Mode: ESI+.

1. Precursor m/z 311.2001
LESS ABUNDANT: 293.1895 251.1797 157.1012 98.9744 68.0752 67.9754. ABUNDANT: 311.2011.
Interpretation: Ion formula C21H27O2+; adduct and structure open. Estimated probability 0.95. Observed at 3.0 min.
Peaks:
157.1012 C12H13+
251.1797 C19H23+ loss of C2H4O2
293.1895 C21H25O+ loss of H2O
311.2011 precursor
Possible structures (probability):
CC(=O)C1=CCC2C3CC=C4CC(=O)CCC4(C)C3=CCC12C as [M+H]+ 0.11
CC(=O)C1=CCC2C3CC(=O)C4=CC(O)CCC4(C)C3CCC12C as [M+H-H2O]+ 0.05
something else 0.84

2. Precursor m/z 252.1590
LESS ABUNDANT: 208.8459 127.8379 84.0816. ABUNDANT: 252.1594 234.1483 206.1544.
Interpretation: Likely formula C14H21NO3 ([M+H]+, ion C14H22NO3+). Estimated probability 0.81. Observed at 3.0 min.
Peaks:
84.0816 C5H10N+
206.1544 C13H20NO+ loss of CH2O2
234.1483 C14H20NO2+ loss of H2O
252.1594 precursor
Possible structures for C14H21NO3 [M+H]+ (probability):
CCCCN1CCC2C=CCC(C(=O)O)C2C1=O 0.04
8-(5-hydroxy-6-methyl-2-pyridinyl)octanoic acid, Cc1nc(CCCCCCCC(=O)O)ccc1O 0.04
3-(acetamidomethyl)adamantane-1-carboxylic acid, CC(=O)NCC12CC3CC(C1)CC(C(=O)O)(C3)C2 0.04
CC1(C(=O)O)CCC2C3CCCN3CC3OC32C1 (in silico) 0.03
something else 0.85

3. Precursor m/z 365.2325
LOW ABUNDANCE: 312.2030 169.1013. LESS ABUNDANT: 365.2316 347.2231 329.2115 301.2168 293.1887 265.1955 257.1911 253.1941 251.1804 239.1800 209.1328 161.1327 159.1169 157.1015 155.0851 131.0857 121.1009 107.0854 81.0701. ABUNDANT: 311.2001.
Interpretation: Likely formula C21H32O5 ([M+H]+, ion C21H33O5+). Estimated probability 0.84. Observed at 3.0 min.
Peaks:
81.0701 C6H9+
107.0854 C8H11+
121.1009 C9H13+
131.0857 C10H11+
155.0851 C12H11+
157.1015 C12H13+
159.1169 C12H15+
161.1327 C12H17+
169.1013 C13H13+
239.1800 C18H23+
251.1804 C19H23+
265.1955 C20H25+
301.2168 C20H29O2+ loss of CH2O2 + H2O
311.2001 C21H27O2+ loss of 3 H2O
329.2115 C21H29O3+ loss of 2 H2O
365.2316 precursor
Possible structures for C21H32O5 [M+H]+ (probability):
3a,11b,21-Trihydroxy-20-oxo-5b-pregnan-18-al, CC12CCC(O)CC1CCC1C2C(O)CC2(C=O)C(C(=O)CO)CCC12 0.27
Tetrahydrocortisone, CC12CCC(O)CC1CCC1C2C(=O)CC2(C)C1CCC2(O)C(=O)CO 0.16
Tetrahydroaldosterone, CC12CCC(O)CC1CCC1C2C2CC3(C(O)O2)C(C(=O)CO)CCC13 0.05
something else 0.52

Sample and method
Species: Rattus norvegicus
Mass spectrometer: Q Exactive
Sample: material: cecum; setting: site MI; extract: 50% MeOH; method: C18 reverse phase, positive mode, Q Exactive
Title: CMI - SEED - Cecum Metabolomics
MassIVE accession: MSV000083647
